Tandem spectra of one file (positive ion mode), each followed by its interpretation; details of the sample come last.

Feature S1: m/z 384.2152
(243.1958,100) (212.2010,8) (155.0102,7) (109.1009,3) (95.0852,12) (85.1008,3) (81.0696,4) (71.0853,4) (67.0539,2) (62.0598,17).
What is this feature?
[M+H]+ of LPE 11:0, C16H34NO7P (rule-based lipid annotation). RT 483 s.
Peak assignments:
  62.0598: C2H8NO+
  95.0852: C7H11+
  155.0102: C3H8O5P+
  212.2010: C13H26NO+
  243.1958: C14H27O3+

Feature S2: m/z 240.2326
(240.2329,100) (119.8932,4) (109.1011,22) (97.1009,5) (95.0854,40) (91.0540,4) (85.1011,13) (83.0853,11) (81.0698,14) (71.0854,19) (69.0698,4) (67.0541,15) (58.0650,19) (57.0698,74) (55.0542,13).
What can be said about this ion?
The ion is C15H30NO+. Confidence 1.00. RT 504 s.
Peak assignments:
  55.0542: C4H7+
  57.0698: C4H9+
  58.0650: C3H8N+
  67.0541: C5H7+
  69.0698: C5H9+
  71.0854: C5H11+
  81.0698: C6H9+
  83.0853: C6H11+
  85.1011: C6H13+
  91.0540: C7H7+
  95.0854: C7H11+
  97.1009: C7H13+
  109.1011: C8H13+
  240.2329: C15H30NO+ (precursor)

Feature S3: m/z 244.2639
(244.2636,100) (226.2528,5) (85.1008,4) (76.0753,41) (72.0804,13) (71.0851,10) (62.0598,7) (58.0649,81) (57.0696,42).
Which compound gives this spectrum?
Ion C15H34NO+, likely [M+H]+ of C15H33NO; structure open. Confidence 0.87. RT 511 s.
Peak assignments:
  57.0696: C4H9+
  58.0649: C3H8N+
  62.0598: C2H8NO+
  71.0851: C5H11+
  72.0804: C4H10N+
  76.0753: C3H10NO+
  85.1008: C6H13+
  226.2528: C15H32N+ loss of H2O
  244.2636: C15H34NO+ (precursor)

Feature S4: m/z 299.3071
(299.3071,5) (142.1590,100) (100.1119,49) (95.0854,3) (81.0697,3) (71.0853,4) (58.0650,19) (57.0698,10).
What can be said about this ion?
The ion is C18H39N2O+. Confidence 0.90. RT 491 s.
Peak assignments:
  57.0698: C4H9+
  58.0650: C3H8N+
  71.0853: C5H11+
  100.1119: C6H14N+
  142.1590: C9H20N+
  299.3071: C18H39N2O+ (precursor)

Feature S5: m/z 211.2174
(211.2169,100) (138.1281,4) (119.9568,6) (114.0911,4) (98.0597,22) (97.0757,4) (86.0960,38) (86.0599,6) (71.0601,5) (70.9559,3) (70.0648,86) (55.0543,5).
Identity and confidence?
The ion is C13H27N2+. Confidence 0.98. RT 458 s.
Peak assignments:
  55.0543: C4H7+
  70.0648: C4H8N+
  71.0601: C3H7N2+
  86.0960: C5H12N+
  97.0757: C5H9N2+
  138.1281: C9H16N+ loss of C4H11N
  211.2169: C13H27N2+ (precursor)

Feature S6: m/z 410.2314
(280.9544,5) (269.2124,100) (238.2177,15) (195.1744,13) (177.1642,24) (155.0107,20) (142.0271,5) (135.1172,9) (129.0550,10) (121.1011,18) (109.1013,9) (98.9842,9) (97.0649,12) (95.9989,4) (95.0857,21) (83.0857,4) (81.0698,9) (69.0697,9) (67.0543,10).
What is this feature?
Level 3: LPE 13:1 | C18H36NO7P | [M+H]+. RT 517 s.
Peak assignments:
  67.0543: C5H7+
  69.0697: C5H9+
  81.0698: C6H9+
  83.0857: C6H11+
  95.0857: C7H11+
  97.0649: C6H9O+
  98.9842: H4O4P+
  109.1013: C8H13+
  121.1011: C9H13+
  129.0550: C6H9O3+
  135.1172: C10H15+
  142.0271: C2H9NO4P+
  155.0107: C3H8O5P+
  177.1642: C13H21+
  195.1744: C13H23O+

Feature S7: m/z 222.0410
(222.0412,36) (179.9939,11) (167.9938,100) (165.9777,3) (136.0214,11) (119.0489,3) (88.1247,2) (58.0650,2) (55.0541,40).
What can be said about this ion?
The ion is C11H12NS2+. Likely class: Benzothiazoles. Confidence 0.97. RT 515 s.
Peak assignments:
  55.0541: C4H7+
  136.0214: C7H6NS+ loss of C4H6S
  167.9938: C7H6NS2+ loss of C4H6
  179.9939: C8H6NS2+ loss of C3H6
  222.0412: C11H12NS2+ (precursor)

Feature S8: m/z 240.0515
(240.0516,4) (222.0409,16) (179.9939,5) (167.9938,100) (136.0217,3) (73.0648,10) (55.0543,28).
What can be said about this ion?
Ion C11H14NOS2+, likely [M+H]+ of C11H13NOS2; structure open. Likely class: Benzothiazoles. Confidence 0.97. RT 515 s.
Peak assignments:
  55.0543: C4H7+
  73.0648: C4H9O+
  167.9938: C7H6NS2+ loss of C4H8O
  179.9939: C8H6NS2+ loss of C3H8O
  222.0409: C11H12NS2+ loss of H2O
  240.0516: C11H14NOS2+ (precursor)
Ranked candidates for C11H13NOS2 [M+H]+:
  3-(1,3-benzothiazol-2-ylsulfanyl)butan-2-ol, CC(O)C(C)Sc1nc2ccccc2s1 (23%)
  1-(1,3-benzothiazol-2-ylsulfanyl)butan-2-ol, CCC(O)CSc1nc2ccccc2s1 (16%)
  4-(1,3-benzothiazol-2-ylsulfanyl)butan-2-ol, CC(O)CCSc1nc2ccccc2s1 (5%)
  not listed (56%)

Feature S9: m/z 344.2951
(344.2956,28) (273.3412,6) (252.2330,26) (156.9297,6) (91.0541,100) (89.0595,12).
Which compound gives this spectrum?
The ion is C23H38NO+. Confidence 1.00. RT 487 s.
Peak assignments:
  91.0541: C7H7+
  252.2330: C16H30NO+ loss of C7H8
  344.2956: C23H38NO+ (precursor)

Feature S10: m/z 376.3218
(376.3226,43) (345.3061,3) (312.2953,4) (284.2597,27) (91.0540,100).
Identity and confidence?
The ion is C24H42NO2+. Confidence 1.00. RT 508 s.
Peak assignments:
  91.0540: C7H7+
  376.3226: C24H42NO2+ (precursor)

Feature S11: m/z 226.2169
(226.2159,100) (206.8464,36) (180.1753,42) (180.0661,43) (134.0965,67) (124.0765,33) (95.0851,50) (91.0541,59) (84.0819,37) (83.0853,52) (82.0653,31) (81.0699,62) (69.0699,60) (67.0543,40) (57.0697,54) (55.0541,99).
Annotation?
The ion is C14H28NO+. Confidence 0.95. RT 519 s.
Peak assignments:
  55.0541: C4H7+
  57.0697: C4H9+
  67.0543: C5H7+
  69.0699: C5H9+
  81.0699: C6H9+
  82.0653: C5H8N+
  83.0853: C6H11+
  91.0541: C7H7+
  95.0851: C7H11+
  180.1753: C12H22N+ loss of C2H6O
  226.2159: C14H28NO+ (precursor)

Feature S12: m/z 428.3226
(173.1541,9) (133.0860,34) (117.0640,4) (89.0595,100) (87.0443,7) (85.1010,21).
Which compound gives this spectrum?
Ion C20H46NO8+, likely [M+NH4]+ of C20H42O8; structure open. Confidence 0.96. RT 484 s.
Peak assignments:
  85.1010: C6H13+
  87.0443: C4H7O2+
  89.0595: C4H9O2+
  133.0860: C6H13O3+
  173.1541: C10H21O2+
Ranked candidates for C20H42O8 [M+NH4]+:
  CCCCCCOCCOCCOCCOCCOCCOCCOCCO (47%)
  CCC(C)CCOCCOCCOCCOCCOCCOCCOCCO (12%)
  not listed (41%)

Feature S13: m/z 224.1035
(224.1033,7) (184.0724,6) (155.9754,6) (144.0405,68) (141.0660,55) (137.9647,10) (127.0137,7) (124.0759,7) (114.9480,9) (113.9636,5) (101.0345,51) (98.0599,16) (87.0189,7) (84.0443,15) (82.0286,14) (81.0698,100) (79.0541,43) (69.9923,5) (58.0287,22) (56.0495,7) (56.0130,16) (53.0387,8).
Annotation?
Ion C10H14N3O3+, likely [M+H]+ of C10H13N3O3; structure open. Confidence 0.96. RT 482 s.
Peak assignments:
  53.0387: C4H5+
  56.0130: C2H2NO+
  56.0495: C3H6N+
  58.0287: C2H4NO+
  69.9923: C2NO2+
  79.0541: C6H7+
  81.0698: C6H9+
  82.0286: C4H4NO+
  84.0443: C4H6NO+
  87.0189: C2H3N2O2+
  98.0599: C5H8NO+
  101.0345: C3H5N2O2+
  124.0759: C7H10NO+
  127.0137: C4H3N2O3+ loss of C6H11N
  141.0660: C6H9N2O2+ loss of C4H5NO
  144.0405: C4H6N3O3+ loss of C6H8
  184.0724: C7H10N3O3+ loss of C3H4
  224.1033: C10H14N3O3+ (precursor)

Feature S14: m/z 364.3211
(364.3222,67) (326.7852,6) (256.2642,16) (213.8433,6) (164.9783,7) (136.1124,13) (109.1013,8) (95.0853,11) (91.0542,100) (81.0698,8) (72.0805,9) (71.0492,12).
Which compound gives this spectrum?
Ion C23H42NO2+, likely [M]+ of C23H42NO2; structure open. Likely class: Benzene and substituted derivatives. Confidence 0.80. RT 477 s.
Peak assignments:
  71.0492: C4H7O+
  72.0805: C4H10N+
  81.0698: C6H9+
  91.0542: C7H7+
  95.0853: C7H11+
  109.1013: C8H13+
  136.1124: C9H14N+
  256.2642: C16H34NO+
  364.3222: C23H42NO2+ (precursor)

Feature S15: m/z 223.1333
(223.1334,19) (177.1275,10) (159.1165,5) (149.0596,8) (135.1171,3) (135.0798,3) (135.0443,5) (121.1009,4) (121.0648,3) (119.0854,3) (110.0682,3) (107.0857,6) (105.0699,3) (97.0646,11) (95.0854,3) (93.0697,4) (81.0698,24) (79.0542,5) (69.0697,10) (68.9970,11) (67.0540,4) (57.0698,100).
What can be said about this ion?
The ion is C13H19O3+. Confidence 1.00. RT 476 s.
Peak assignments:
  57.0698: C4H9+
  68.9970: C3HO2+
  69.0697: C5H9+
  79.0542: C6H7+
  81.0698: C6H9+
  97.0646: C6H9O+
  107.0857: C8H11+
  135.0443: C8H7O2+ loss of C5H12O
  149.0596: C9H9O2+ loss of C4H10O
  159.1165: C12H15+ loss of CH2O2 + H2O
  177.1275: C12H17O+ loss of CH2O2
  223.1334: C13H19O3+ (precursor)

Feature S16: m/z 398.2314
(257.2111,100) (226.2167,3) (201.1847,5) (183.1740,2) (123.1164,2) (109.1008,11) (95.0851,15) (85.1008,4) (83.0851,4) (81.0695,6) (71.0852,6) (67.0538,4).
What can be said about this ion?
Level 3: LPE 12:0 | C17H36NO7P | [M+H]+. RT 507 s.
Peak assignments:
  67.0538: C5H7+
  71.0852: C5H11+
  81.0695: C6H9+
  95.0851: C7H11+
  109.1008: C8H13+
  201.1847: C12H25O2+
  257.2111: C15H29O3+

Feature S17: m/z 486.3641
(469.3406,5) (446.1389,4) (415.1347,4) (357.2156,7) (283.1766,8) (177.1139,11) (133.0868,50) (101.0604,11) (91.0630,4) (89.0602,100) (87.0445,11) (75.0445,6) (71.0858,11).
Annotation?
Ion C23H52NO9+, likely [M+NH4]+ of C23H48O9; structure open. Confidence 0.94. RT 528 s.
Peak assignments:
  71.0858: C5H11+
  75.0445: C3H7O2+
  87.0445: C4H7O2+
  89.0602: C4H9O2+
  101.0604: C5H9O2+
  133.0868: C6H13O3+
  177.1139: C11H15NO+•
Ranked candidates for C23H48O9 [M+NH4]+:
  CCCCC(CC)COCC(O)COCCOCCOCCOCCOCCOCCO (in silico) (16%)
  CCCCCCCCOCC(O)COCCOCCOCCOCCOCCOCCO (in silico) (4%)
  not listed (80%)

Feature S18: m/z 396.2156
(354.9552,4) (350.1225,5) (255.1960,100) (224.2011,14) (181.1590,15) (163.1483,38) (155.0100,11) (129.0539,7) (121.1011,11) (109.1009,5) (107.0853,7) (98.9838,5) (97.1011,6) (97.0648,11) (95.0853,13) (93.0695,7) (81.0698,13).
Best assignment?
Lipid: LPE 12:1 (C17H34NO7P, [M+H]+). RT 481 s.
Peak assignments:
  81.0698: C6H9+
  93.0695: C7H9+
  95.0853: C7H11+
  97.0648: C6H9O+
  97.1011: C7H13+
  98.9838: H4O4P+
  107.0853: C8H11+
  109.1009: C8H13+
  121.1011: C9H13+
  129.0539: C6H9O3+
  155.0100: C3H8O5P+
  163.1483: C12H19+
  181.1590: C12H21O+
  224.2011: C14H26NO+
  255.1960: C15H27O3+

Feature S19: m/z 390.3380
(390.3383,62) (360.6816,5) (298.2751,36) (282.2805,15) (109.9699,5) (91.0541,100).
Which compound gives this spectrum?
The ion is C25H44NO2+. Confidence 0.98. RT 454 s.
Peak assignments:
  91.0541: C7H7+
  390.3383: C25H44NO2+ (precursor)
Ranked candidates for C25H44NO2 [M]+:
  benzyl-bis(2-hydroxyethyl)-[(E)-tetradec-1-enyl]azanium, CCCCCCCCCCCCC=C[N+](CCO)(CCO)Cc1ccccc1 (16%)
  C[N+](C)(CCCCCCCCCCCCCCCC(=O)O)Cc1ccccc1 (in silico) (14%)
  not listed (70%)

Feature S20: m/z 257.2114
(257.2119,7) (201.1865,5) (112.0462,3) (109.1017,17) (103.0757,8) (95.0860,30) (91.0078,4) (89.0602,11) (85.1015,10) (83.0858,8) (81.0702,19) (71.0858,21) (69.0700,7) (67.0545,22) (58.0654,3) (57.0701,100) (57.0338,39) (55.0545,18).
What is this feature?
The ion is C15H29O3+. Likely class: Glycerolipids. Possibly formed in the source. Confidence 1.00. RT 507 s.
Peak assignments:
  55.0545: C4H7+
  57.0338: C3H5O+
  57.0701: C4H9+
  67.0545: C5H7+
  69.0700: C5H9+
  71.0858: C5H11+
  81.0702: C6H9+
  83.0858: C6H11+
  85.1015: C6H13+
  95.0860: C7H11+
  103.0757: C5H11O2+
  109.1017: C8H13+
  257.2119: C15H29O3+ (precursor)

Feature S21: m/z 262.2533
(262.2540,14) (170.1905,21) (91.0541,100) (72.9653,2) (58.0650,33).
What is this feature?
The ion is C18H32N+. Confidence 1.00. RT 500 s.
Peak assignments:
  58.0650: C3H8N+
  91.0541: C7H7+
  170.1905: C11H24N+ loss of C7H8
  262.2540: C18H32N+ (precursor)

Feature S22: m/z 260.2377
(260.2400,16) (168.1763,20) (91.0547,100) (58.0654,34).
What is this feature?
Ion C18H30N+, likely [M+H]+ of C18H29N; structure open. Confidence 0.93. RT 457 s.
Peak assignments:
  58.0654: C3H8N+
  91.0547: C7H7+
  260.2400: C18H30N+ (precursor)
Ranked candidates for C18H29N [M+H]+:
  N-benzyl-5-cyclohexylpentan-1-amine, c1ccc(CNCCCCCC2CCCCC2)cc1 (6%)
  N-benzyl-N-methyldec-9-en-1-amine, C=CCCCCCCCCN(C)Cc1ccccc1 (4%)
  not listed (90%)

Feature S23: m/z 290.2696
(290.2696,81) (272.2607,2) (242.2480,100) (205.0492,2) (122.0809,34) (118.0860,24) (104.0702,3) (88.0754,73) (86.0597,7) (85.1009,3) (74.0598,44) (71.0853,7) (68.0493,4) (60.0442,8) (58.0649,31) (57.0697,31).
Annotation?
The ion is C16H36NO3+. Likely class: Organonitrogen compounds. Confidence 0.99. RT 507 s.
Peak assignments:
  57.0697: C4H9+
  58.0649: C3H8N+
  60.0442: C2H6NO+
  71.0853: C5H11+
  74.0598: C3H8NO+
  86.0597: C4H8NO+
  88.0754: C4H10NO+
  118.0860: C5H12NO2+
  122.0809: C4H12NO3+
  242.2480: C15H32NO+ loss of CH4O2
  290.2696: C16H36NO3+ (precursor)

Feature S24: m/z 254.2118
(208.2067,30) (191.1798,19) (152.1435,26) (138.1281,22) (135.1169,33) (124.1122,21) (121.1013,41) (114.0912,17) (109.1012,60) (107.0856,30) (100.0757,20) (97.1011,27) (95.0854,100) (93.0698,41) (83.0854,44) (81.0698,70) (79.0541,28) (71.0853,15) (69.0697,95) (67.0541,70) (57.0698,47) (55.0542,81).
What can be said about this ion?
The ion is C15H28NO2+. Confidence 0.99. RT 500 s.
Peak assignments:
  55.0542: C4H7+
  57.0698: C4H9+
  67.0541: C5H7+
  69.0697: C5H9+
  71.0853: C5H11+
  79.0541: C6H7+
  81.0698: C6H9+
  83.0854: C6H11+
  93.0698: C7H9+
  95.0854: C7H11+
  97.1011: C7H13+
  100.0757: C5H10NO+
  107.0856: C8H11+
  109.1012: C8H13+
  114.0912: C6H12NO+
  121.1013: C9H13+
  124.1122: C8H14N+
  135.1169: C10H15+
  138.1281: C9H16N+
  152.1435: C10H18N+
  191.1798: C14H23+ loss of CH5NO2
  208.2067: C14H26N+ loss of CH2O2

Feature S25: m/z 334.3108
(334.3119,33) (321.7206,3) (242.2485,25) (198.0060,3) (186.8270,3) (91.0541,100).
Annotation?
The ion is C22H40NO+. Confidence 1.00. RT 459 s.
Peak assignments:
  91.0541: C7H7+
  242.2485: C15H32NO+ loss of C7H8
  334.3119: C22H40NO+ (precursor)

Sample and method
Species: Escherichia coli
Acquired on: Orbitrap ID-X
Sample metadata: method: Orbitrap ID-X LC-MS/MS; medium: M20; extract: methanol pellet extraction
Study: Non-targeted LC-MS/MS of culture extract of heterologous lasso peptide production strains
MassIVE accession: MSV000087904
